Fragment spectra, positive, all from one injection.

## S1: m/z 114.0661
(44.049 100) C2H6N+ (C2H2N2O lost) | (69.028 34) | (114.063 24) | (55.019 7)
Annotation: Ion C4H8N3O+, likely [M+H]+ of C4H7N3O; structure open. Confidence 0.92. Retention time: 6.4 min.
Candidates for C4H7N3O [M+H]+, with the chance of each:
Creatinine, CN1CC(=O)NC1=N, p=40%
something else, p=60%

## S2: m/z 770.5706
(629.547 100) C41H73O4+ | (770.577 23) precursor | (184.073 19) | (630.551 17)
(44.050 7) C2H6N+ | (628.534 5) | (104.107 5) C5H14NO+ | (627.537 3)
Annotation: The ion is C43H81NO8P+. Class: Glycerophospholipids. Confidence 1.00. Retention time: 7.1 min.

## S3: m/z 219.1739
(219.173 100) precursor | (57.070 67) C4H9+ | (161.133 28) C12H17+ (C3H6O lost) | (41.038 25) C3H5+
(119.059 21) | (203.142 19) C14H19O+ (CH4 lost) | (83.086 18) C6H11+ | (59.049 13) C3H7O+
(86.032 13) | (187.041 11) | (146.087 8) | (175.188 5)
Annotation: The ion is C15H23O+. Confidence 0.96. Retention time: 8.5 min.

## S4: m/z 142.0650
(115.054 100) C9H7+ (HCN lost) | (142.064 34) precursor | (57.069 8) | (116.046 4)
(86.097 4) | (83.085 4)
Annotation: The ion is C10H8N+. Confidence 0.99. Retention time: 8.7 min.

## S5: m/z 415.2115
(119.086 100) C9H11+ | (135.081 21) C9H11O+ | (81.069 16) C6H9+ | (216.178 14)
(215.177 13) | (69.070 13) C5H9+ | (89.057 13) | (175.146 12)
(158.077 11) | (107.086 11) C8H11+ | (108.090 11) | (91.053 9) C7H7+
(296.290 9) | (57.033 9) C3H5O+ | (340.267 8) | (202.168 8)
(147.115 8) | (239.146 8)
Annotation: The ion is C24H31O6+. Confidence 0.98. Retention time: 9.1 min.

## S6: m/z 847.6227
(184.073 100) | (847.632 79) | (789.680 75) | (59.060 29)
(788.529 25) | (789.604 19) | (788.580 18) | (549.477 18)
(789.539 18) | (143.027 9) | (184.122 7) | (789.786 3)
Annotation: No confident match or formula. Retention time: 9.8 min.

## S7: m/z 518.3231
(184.074 100) | (518.321 34) precursor | (43.055 17) C3H7+ | (89.061 14)
(104.107 13) C5H14NO+ | (46.066 7) C2H8N+ | (501.311 6) | (475.220 5)
(124.998 4)
Annotation: Level 3: LPC 18:3 | C26H48NO7P | [M+H]+. Double-bond position and branching are not determined. Retention time: 14.1 min.

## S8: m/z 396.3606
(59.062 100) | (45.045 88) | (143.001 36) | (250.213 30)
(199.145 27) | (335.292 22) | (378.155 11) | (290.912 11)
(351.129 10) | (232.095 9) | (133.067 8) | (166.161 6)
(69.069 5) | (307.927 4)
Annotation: Unassigned. Retention time: 31.3 min.

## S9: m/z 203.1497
(70.065 100) C4H8N+ | (116.070 55) C5H10NO2+ (C3H9N3 lost) | (84.080 32) C5H10N+ | (72.046 32)
(88.086 28) C3H10N3+ | (72.081 24) C4H10N+ | (155.083 16) | (88.075 12) C4H10NO+
(146.080 11) | (57.045 11) C2H5N2+ | (97.074 9) | (158.126 6)
(68.049 5) | (46.064 4)
Annotation: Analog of Targinine (CNC(=N)NCCCC(N)C(=O)O); mass difference +14.0157, +CH2. (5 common, 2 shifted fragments) Ion C8H19N4O2+, neutral C8H18N4O2. Treat the relationship as a lead only. Retention time: 40.0 min.

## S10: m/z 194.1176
(135.044 100) C8H7O2+ (C3H9N lost) | (194.116 28) precursor | (89.057 27) | (69.045 16)
(148.125 13) | (97.078 13) | (135.073 7)
Annotation: The ion is C11H16NO2+. Confidence 0.91. Retention time: 43.1 min.

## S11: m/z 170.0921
(96.068 100) | (97.076 48) C5H9N2+ (C2H3NO2 lost) | (109.075 30) C6H9N2+ (CH3NO2 lost) | (56.049 24) C3H6N+
(170.093 22) precursor | (96.936 21) | (65.040 11) C5H5+ | (83.060 10) C4H7N2+ (C3H5NO2 lost)
(95.058 10) | (80.049 7) C5H6N+ (C2H6N2O2 lost) | (71.065 5) | (124.082 4)
Annotation: The ion is C7H12N3O2+. Class: Carboxylic acids and derivatives. Confidence 1.00. Retention time: 44.1 min.
Candidates, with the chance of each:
3-methylhistidine, C[n+]1c[nH]cc1CC(N)C(=O)O as [M+H]+, p=34%
1-Methyl-L-histidine, Cn1cnc(CC(N)C(=O)O)c1 as [M+H]+, p=3%
something else, p=63%

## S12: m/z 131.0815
(44.050 100) C2H6N+ (C3H5NO2 lost) | (56.050 57) C3H6N+ (C2H5NO2 lost) | (71.060 27) C3H7N2+ (C2H4O2 lost) | (101.069 23)
(74.061 20) C3H8NO+ (C2H3NO lost) | (99.089 16) | (60.046 15) | (88.039 12) C3H6NO2+ (C2H5N lost)
(102.055 10) C4H8NO2+ (CH3N lost) | (42.034 9) C2H4N+ (C3H7NO2 lost) | (43.017 7) C2H3O+ (C3H8N2O lost) | (43.035 6)
(83.060 4) | (84.064 3)
Annotation: Ion C5H11N2O2+, likely [M+H]+ of C5H10N2O2; structure open. Class: Carboxylic acids and derivatives. Confidence 0.95. Retention time: 62.0 min.
Candidates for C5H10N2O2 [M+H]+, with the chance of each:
2-imidazolidin-1-ylacetic acid, O=C(O)CN1CCNC1, p=27%
something else, p=73%

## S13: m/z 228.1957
(95.085 100) C7H11+ | (55.054 26) C4H7+ | (210.092 21) | (115.075 19) C6H11O2+
(67.054 15) C5H7+ | (81.069 13) C6H9+
Annotation: The ion is C13H26NO2+. Confidence 1.00. Retention time: 69.6 min.

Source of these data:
Species: Homo sapiens
Instrument: 6545 Q-TOF LC/MS
This injection: dose: 10 uL injection
Study: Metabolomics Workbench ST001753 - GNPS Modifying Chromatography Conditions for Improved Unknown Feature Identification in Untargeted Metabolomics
Keywords: GNPS
